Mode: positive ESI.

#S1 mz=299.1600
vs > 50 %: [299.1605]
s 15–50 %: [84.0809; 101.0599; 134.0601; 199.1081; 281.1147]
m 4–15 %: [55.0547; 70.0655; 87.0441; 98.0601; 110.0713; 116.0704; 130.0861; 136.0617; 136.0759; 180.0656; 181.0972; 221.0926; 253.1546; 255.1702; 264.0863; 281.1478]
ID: C14H23N2O5+; most likely C14H22N2O5 as [M+H]+. No structure assigned. RT = 25 s.
Assigned peaks: 299.1605 C14H23N2O5+ precursor; 255.1702 C13H23N2O3+ loss of CO2; 253.1546 C13H21N2O3+ loss of CH2O2; 221.0926 C11H13N2O3+ loss of C3H10O2; 199.1081 C9H15N2O3+; 181.0972 C9H13N2O2+; 180.0656 C9H10NO3+; 136.0759 C8H10NO+; 134.0601 C8H8NO+; 130.0861 C6H12NO2+; 116.0704 C5H10NO2+; 101.0599 C5H9O2+; 98.0601 C5H8NO+; 87.0441 C4H7O2+; 84.0809 C5H10N+; 70.0655 C4H8N+; 55.0547 C4H7+

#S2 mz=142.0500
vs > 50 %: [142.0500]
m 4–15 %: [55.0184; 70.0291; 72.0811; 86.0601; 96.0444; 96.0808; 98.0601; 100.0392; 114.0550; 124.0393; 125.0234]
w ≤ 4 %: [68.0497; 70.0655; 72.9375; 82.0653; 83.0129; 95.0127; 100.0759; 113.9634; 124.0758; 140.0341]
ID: Composition C6H8NO3+; not identified further. RT = 28 s.
Assigned peaks: 142.0500 C6H8NO3+ precursor; 125.0234 C6H5O3+ loss of NH3; 124.0393 C6H6NO2+ loss of H2O; 114.0550 C5H8NO2+ loss of CO; 100.0392 C4H6NO2+ loss of C2H2O; 98.0601 C5H8NO+ loss of CO2; 96.0444 C5H6NO+ loss of CH2O2; 95.0127 C5H3O2+ loss of CH5NO; 86.0601 C4H8NO+ loss of C2O2; 83.0129 C4H3O2+ loss of C2H5NO; 70.0655 C4H8N+ loss of C2O3; 70.0291 C3H4NO+ loss of C3H4O2; 68.0497 C4H6N+ loss of C2H2O3; 55.0184 C3H3O+ loss of C3H5NO2

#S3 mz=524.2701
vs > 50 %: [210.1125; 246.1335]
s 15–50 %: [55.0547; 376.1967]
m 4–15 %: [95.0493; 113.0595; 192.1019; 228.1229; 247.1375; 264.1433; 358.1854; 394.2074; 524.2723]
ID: Tentative composition C23H42NO12+. RT = 32 s.
Assigned peaks: 524.2723 C23H42NO12+ precursor; 394.2074 C17H32NO9+; 376.1967 C17H30NO8+; 358.1854 C17H28NO7+; 264.1433 C11H22NO6+; 246.1335 C11H20NO5+; 228.1229 C11H18NO4+; 210.1125 C11H16NO3+; 192.1019 C11H14NO2+; 113.0595 C6H9O2+; 95.0493 C6H7O+; 55.0547 C4H7+

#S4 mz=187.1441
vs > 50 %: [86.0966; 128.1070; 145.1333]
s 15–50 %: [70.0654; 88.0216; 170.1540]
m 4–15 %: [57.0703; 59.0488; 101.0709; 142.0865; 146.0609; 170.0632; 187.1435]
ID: [M+H]+ of C9H18N2O2: N-(5-acetamidopentyl)acetamide, CC(=O)NCCCCCNC(C)=O. Class: Carboxylic acids and derivatives. RT = 41 s.
Assigned peaks: 187.1435 C9H19N2O2+ precursor; 145.1333 C7H17N2O+ loss of C2H2O; 142.0865 C7H12NO2+ loss of C2H7N; 128.1070 C7H14NO+ from *CCCCCNC(C)=O; 101.0709 C4H9N2O+ loss of C5H10O; 86.0966 C5H12N+; 70.0654 C4H8N+; 59.0488 C3H7O+; 57.0703 C4H9+
Ranked candidates for C9H18N2O2 [M+H]+: N-(5-acetamidopentyl)acetamide, CC(=O)NCCCCCNC(C)=O, p=95%; none of these, p=5%

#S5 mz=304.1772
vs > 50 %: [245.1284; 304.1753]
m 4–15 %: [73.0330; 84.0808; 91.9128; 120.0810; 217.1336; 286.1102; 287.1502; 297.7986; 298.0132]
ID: C15H22N5O2+; most likely C15H21N5O2 as [M+H]+. No structure assigned. RT = 45 s.
Assigned peaks: 304.1753 C15H22N5O2+ precursor; 287.1502 C15H19N4O2+ loss of NH3; 245.1284 C14H17N2O2+ loss of CH5N3; 217.1336 C13H17N2O+ loss of C2H5N3O; 120.0810 C8H10N+; 84.0808 C5H10N+
Ranked candidates for C15H21N5O2 [M+H]+: N=C(N)NCCCC1NC(=O)C(Cc2ccccc2)NC1=O, p=35%; none of these, p=65%

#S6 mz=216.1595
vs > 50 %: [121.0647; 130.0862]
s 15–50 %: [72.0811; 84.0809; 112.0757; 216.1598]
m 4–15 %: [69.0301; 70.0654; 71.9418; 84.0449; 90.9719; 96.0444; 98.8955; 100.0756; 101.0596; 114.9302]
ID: Composition C11H22NO3+; not identified further. RT = 46 s.
Assigned peaks: 216.1598 C11H22NO3+ precursor; 130.0862 C6H12NO2+ loss of C5H10O; 121.0647 C8H9O+ loss of C3H13NO2; 112.0757 C6H10NO+; 101.0596 C5H9O2+; 100.0756 C5H10NO+; 96.0444 C5H6NO+; 84.0809 C5H10N+; 84.0449 C4H6NO+; 72.0811 C4H10N+; 70.0654 C4H8N+

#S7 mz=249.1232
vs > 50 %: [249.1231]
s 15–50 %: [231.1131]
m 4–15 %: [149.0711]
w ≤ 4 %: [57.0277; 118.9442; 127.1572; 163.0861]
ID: Tentative composition C13H17N2O3+. RT = 123 s.
Assigned peaks: 249.1231 C13H17N2O3+ precursor; 231.1131 C13H15N2O2+ loss of H2O; 163.0861 C9H11N2O+ loss of C4H6O2; 149.0711 C8H9N2O+

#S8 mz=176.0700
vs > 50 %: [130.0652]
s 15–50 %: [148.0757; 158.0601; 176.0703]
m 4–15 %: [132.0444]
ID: C10H10NO2+; most likely C10H9NO2 as [M+H]+. No structure assigned. RT = 124 s.
Assigned peaks: 176.0703 C10H10NO2+ precursor; 158.0601 C10H8NO+ loss of H2O; 148.0757 C9H10NO+ loss of CO; 132.0444 C8H6NO+ loss of C2H4O; 130.0652 C9H8N+ loss of CH2O2

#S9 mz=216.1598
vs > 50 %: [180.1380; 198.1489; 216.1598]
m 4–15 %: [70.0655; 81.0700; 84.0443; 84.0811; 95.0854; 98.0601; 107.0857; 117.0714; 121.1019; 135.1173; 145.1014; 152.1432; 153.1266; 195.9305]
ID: C11H22NO3+; most likely C11H21NO3 as [M+H]+. No structure assigned. RT = 125 s.
Assigned peaks: 216.1598 C11H22NO3+ precursor; 198.1489 C11H20NO2+ loss of H2O; 180.1380 C11H18NO+ loss of 2 H2O; 153.1266 C10H17O+ loss of CH5NO2; 152.1432 C10H18N+ loss of CH2O2 + H2O; 145.1014 C11H13+ loss of H9NO3; 135.1173 C10H15+ loss of CH7NO3; 121.1019 C9H13+ loss of C2H9NO3; 107.0857 C8H11+; 98.0601 C5H8NO+; 95.0854 C7H11+; 84.0811 C5H10N+; 84.0443 C4H6NO+; 81.0700 C6H9+; 70.0655 C4H8N+

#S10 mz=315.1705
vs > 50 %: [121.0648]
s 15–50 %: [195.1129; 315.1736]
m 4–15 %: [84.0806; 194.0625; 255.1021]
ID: Composition C18H23N2O3+; not identified further. RT = 127 s.
Assigned peaks: 315.1736 C18H23N2O3+ precursor; 255.1021 C16H15O3+ loss of C2H8N2; 195.1129 C10H15N2O2+; 121.0648 C8H9O+; 84.0806 C5H10N+

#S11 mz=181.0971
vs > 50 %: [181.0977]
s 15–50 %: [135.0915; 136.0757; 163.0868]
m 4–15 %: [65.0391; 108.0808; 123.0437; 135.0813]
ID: Composition C9H13N2O2+; not identified further. RT = 127 s.
Assigned peaks: 181.0977 C9H13N2O2+ precursor; 163.0868 C9H11N2O+ loss of H2O; 136.0757 C8H10NO+ loss of CH3NO; 135.0915 C8H11N2+ loss of CH2O2; 123.0437 C7H7O2+ loss of C2H6N2; 108.0808 C7H10N+ loss of C2H3NO2; 65.0391 C5H5+

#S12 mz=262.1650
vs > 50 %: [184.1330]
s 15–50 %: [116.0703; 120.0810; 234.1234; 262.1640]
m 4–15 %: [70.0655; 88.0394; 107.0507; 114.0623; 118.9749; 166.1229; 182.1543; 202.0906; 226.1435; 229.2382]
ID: C12H24NO5+; most likely C12H23NO5 as [M+H]+. No structure assigned. RT = 133 s.
Assigned peaks: 262.1640 C12H24NO5+ precursor; 226.1435 C12H20NO3+ loss of 2 H2O; 184.1330 C10H18NO2+ loss of C2H6O3; 182.1543 C11H20NO+ loss of CH4O4; 166.1229 C10H16NO+ loss of C2H8O4; 120.0810 C8H10N+; 116.0703 C5H10NO2+; 88.0394 C3H6NO2+; 70.0655 C4H8N+

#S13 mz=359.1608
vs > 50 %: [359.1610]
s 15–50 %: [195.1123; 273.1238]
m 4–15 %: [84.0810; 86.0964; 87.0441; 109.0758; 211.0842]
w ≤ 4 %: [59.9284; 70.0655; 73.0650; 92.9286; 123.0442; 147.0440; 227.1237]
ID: Composition C14H28N2NaO5S+; not identified further. This ion alone may not settle the call. RT = 137 s.
Assigned peaks: 359.1610 C14H28N2NaO5S+ precursor; 273.1238 C10H22N2NaO3S+ loss of C4H6O2; 195.1123 C10H15N2O2+; 147.0440 C9H7O2+; 123.0442 C7H7O2+; 109.0758 C6H9N2+; 87.0441 C4H7O2+; 86.0964 C5H12N+; 84.0810 C5H10N+; 73.0650 C4H9O+; 70.0655 C4H8N+

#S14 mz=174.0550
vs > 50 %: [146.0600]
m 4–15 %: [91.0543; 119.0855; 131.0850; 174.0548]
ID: Composition C10H8NO2+; not identified further. RT = 145 s.
Assigned peaks: 174.0548 C10H8NO2+ precursor; 146.0600 C9H8NO+ loss of CO; 91.0543 C7H7+ loss of C3HNO2
Ranked candidates: (2-oxo-2,3-dihydro-1H-indol-3-yl)acetic acid, O=C(O)CC1C(O)=Nc2ccccc21 as [M+H-H2O]+, p=26%; N-Phenylmaleimide, O=C1C=CC(=O)N1c1ccccc1 as [M+H]+, p=4%; none of these, p=70%

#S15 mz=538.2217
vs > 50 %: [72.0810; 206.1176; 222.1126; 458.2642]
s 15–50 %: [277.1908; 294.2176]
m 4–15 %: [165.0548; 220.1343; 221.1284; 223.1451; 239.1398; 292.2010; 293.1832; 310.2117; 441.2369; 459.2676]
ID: C25H36N3O8S+; most likely C25H35N3O8S as [M+H]+. No structure assigned. RT = 156 s.
Assigned peaks: 458.2642 C25H36N3O5+ loss of SO3; 441.2369 C25H33N2O5+ loss of H3NO3S; 310.2117 C16H28N3O3+; 294.2176 C16H28N3O2+; 292.2010 C16H26N3O2+; 277.1908 C16H25N2O2+; 239.1398 C12H19N2O3+; 223.1451 C12H19N2O2+; 222.1126 C12H16NO3+; 221.1284 C12H17N2O2+; 220.1343 C13H18NO2+; 206.1176 C12H16NO2+; 165.0548 C9H9O3+; 72.0810 C4H10N+

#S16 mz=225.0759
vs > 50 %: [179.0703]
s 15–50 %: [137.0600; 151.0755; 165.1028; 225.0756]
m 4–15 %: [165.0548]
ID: C11H13O5+; most likely C11H12O5 as [M+H]+. No structure assigned. RT = 171 s.
Assigned peaks: 225.0756 C11H13O5+ precursor; 179.0703 C10H11O3+ loss of CH2O2; 165.0548 C9H9O3+ loss of C2H4O2; 151.0755 C9H11O2+ loss of C2H2O3; 137.0600 C8H9O2+ loss of C3H4O3

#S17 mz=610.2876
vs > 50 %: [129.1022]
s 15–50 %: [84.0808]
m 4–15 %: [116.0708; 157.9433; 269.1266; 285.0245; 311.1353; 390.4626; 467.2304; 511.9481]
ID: C31H40N5O8+; most likely C31H39N5O8 as [M+H]+. No structure assigned. Class: Carboxylic acids and derivatives. RT = 173 s.
Assigned peaks: 311.1353 C13H19N4O5+; 129.1022 C6H13N2O+; 116.0708 C5H10NO2+; 84.0808 C5H10N+

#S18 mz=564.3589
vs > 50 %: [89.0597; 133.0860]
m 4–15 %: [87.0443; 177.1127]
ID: [M+NH4]+ of C24H50O13: dodecaethylene glycol, OCCOCCOCCOCCOCCOCCOCCOCCOCCOCCOCCOCCO. RT = 178 s.
Assigned peaks: 177.1127 C8H17O4+ from *CCOCCOCCOCCO; 133.0860 C6H13O3+ from *CCOCCOCCO; 89.0597 C4H9O2+ from *CCOCCO; 87.0443 C4H7O2+
Ranked candidates for C24H50O13 [M+NH4]+: dodecaethylene glycol, OCCOCCOCCOCCOCCOCCOCCOCCOCCOCCOCCOCCO, p=96%; none of these, p=4%

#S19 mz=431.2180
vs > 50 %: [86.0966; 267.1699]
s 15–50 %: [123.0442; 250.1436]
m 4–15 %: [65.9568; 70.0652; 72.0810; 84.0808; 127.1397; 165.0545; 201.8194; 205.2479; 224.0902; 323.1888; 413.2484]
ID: C23H31N2O6+; most likely C23H30N2O6 as [M+H]+. No structure assigned. RT = 180 s.
Assigned peaks: 267.1699 C14H23N2O3+; 250.1436 C14H20NO3+; 165.0545 C9H9O3+; 123.0442 C7H7O2+; 86.0966 C5H12N+; 84.0808 C5H10N+; 72.0810 C4H10N+; 70.0652 C4H8N+
Ranked candidates for C23H30N2O6 [M+H]+: O=C(CCc1ccc(O)c(O)c1)NCCCCCNC(=O)CCc1ccc(O)c(O)c1 (in silico), p=20%; none of these, p=80%

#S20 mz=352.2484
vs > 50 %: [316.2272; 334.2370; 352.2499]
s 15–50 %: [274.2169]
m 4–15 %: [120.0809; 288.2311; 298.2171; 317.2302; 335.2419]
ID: C20H34NO4+; most likely C20H33NO4 as [M+H]+. No structure assigned. RT = 183 s.
Assigned peaks: 352.2499 C20H34NO4+ precursor; 334.2370 C20H32NO3+ loss of H2O; 316.2272 C20H30NO2+ loss of 2 H2O; 298.2171 C20H28NO+ loss of 3 H2O; 288.2311 C19H30NO+ loss of CH2O2 + H2O; 274.2169 C18H28NO+ loss of C2H6O3; 120.0809 C8H10N+

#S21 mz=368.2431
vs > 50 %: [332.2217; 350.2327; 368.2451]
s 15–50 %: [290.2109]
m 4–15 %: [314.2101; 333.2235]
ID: C20H34NO5+; most likely C20H33NO5 as [M+H]+. No structure assigned. RT = 186 s.
Assigned peaks: 368.2451 C20H34NO5+ precursor; 350.2327 C20H32NO4+ loss of H2O; 332.2217 C20H30NO3+ loss of 2 H2O; 290.2109 C18H28NO2+ loss of C2H6O3
Ranked candidates for C20H33NO5 [M+H]+: CC1C(O)C=CC2CC(C(O)CCCCCCC(O)CC(=O)O)C=CN21 (in silico), p=12%; none of these, p=88%

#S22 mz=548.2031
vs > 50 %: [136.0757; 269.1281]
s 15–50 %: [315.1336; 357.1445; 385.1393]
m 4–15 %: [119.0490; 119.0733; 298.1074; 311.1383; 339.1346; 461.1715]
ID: C29H30N3O8+; most likely C29H29N3O8 as [M+H]+. No structure assigned. RT = 191 s.
Assigned peaks: 461.1715 C26H25N2O6+ loss of C3H5NO2; 385.1393 C20H21N2O6+; 357.1445 C19H21N2O5+; 339.1346 C19H19N2O4+; 315.1336 C17H19N2O4+; 311.1383 C18H19N2O3+; 298.1074 C17H16NO4+; 269.1281 C16H17N2O2+; 136.0757 C8H10NO+; 119.0490 C8H7O+
Ranked candidates for C29H29N3O8 [M+H]+: CC(=O)NC1Cc2ccc(cc2)Oc2cc(ccc2O)CC(C(=O)O)N=C(O)C(Cc2ccc(O)cc2)N=C1O, p=18%; CC(=O)NC1Cc2cccc(c2)Oc2cc(ccc2O)CC(C(=O)O)NC(=O)C(Cc2ccc(O)cc2)NC1=O, p=15%; none of these, p=67%

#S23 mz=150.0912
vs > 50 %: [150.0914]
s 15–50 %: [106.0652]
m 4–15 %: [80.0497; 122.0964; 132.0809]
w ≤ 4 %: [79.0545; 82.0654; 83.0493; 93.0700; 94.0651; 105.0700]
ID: Composition C9H12NO+; not identified further. RT = 194 s.
Assigned peaks: 150.0914 C9H12NO+ precursor; 132.0809 C9H10N+ loss of H2O; 122.0964 C8H12N+ loss of CO; 106.0652 C7H8N+ loss of C2H4O; 105.0700 C8H9+ loss of CH3NO; 94.0651 C6H8N+ loss of C3H4O; 93.0700 C7H9+ loss of C2H3NO; 83.0493 C5H7O+ loss of C4H5N; 82.0654 C5H8N+ loss of C4H4O; 80.0497 C5H6N+ loss of C4H6O; 79.0545 C6H7+ loss of C3H5NO

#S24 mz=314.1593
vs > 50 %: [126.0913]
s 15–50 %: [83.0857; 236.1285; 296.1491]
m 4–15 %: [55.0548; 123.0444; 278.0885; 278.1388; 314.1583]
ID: Composition C15H24NO6+; not identified further. RT = 199 s.
Assigned peaks: 314.1583 C15H24NO6+ precursor; 296.1491 C15H22NO5+ loss of H2O; 278.1388 C15H20NO4+ loss of 2 H2O; 236.1285 C13H18NO3+ loss of C2H6O3; 126.0913 C7H12NO+; 123.0444 C7H7O2+; 83.0857 C6H11+; 55.0548 C4H7+

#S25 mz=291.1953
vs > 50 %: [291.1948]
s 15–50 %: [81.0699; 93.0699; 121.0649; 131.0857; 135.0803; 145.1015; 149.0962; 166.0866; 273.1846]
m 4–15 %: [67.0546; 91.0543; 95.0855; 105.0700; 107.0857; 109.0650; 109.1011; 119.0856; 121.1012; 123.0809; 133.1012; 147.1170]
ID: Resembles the [M+H-H2O]+ spectrum of FA 18:3;O2 (m/z 293.2111); the precursor differs by -H2. That gives C18H27O3+. The scaffold is a hypothesis. RT = 207 s.
Assigned peaks: 291.1948 C18H27O3+ precursor; 273.1846 C18H25O2+ loss of H2O; 149.0962 C10H13O+; 147.1170 C11H15+; 145.1015 C11H13+; 135.0803 C9H11O+; 133.1012 C10H13+; 131.0857 C10H11+; 123.0809 C8H11O+; 121.1012 C9H13+; 121.0649 C8H9O+; 119.0856 C9H11+; 109.1011 C8H13+; 109.0650 C7H9O+; 107.0857 C8H11+; 105.0700 C8H9+; 95.0855 C7H11+; 93.0699 C7H9+; 91.0543 C7H7+; 81.0699 C6H9+; 67.0546 C5H7+

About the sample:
Source: Mus musculus
Acquired on: Q Exactive
Study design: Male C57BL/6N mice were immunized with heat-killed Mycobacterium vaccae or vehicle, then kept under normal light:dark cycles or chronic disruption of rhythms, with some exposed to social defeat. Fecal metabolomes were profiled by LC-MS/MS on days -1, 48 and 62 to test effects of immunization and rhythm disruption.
Time: day -1
Treatment: vehicle (borate-buffered saline)
Strain: C57BL/6N
Setting: normal light:dark cycle
Social defeat: SD
Material: feces
Method: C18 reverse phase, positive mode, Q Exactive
Latitude and longitude as deposited: 40.10 N, 107.25 W
Study: ONR Primary - Stool
Repository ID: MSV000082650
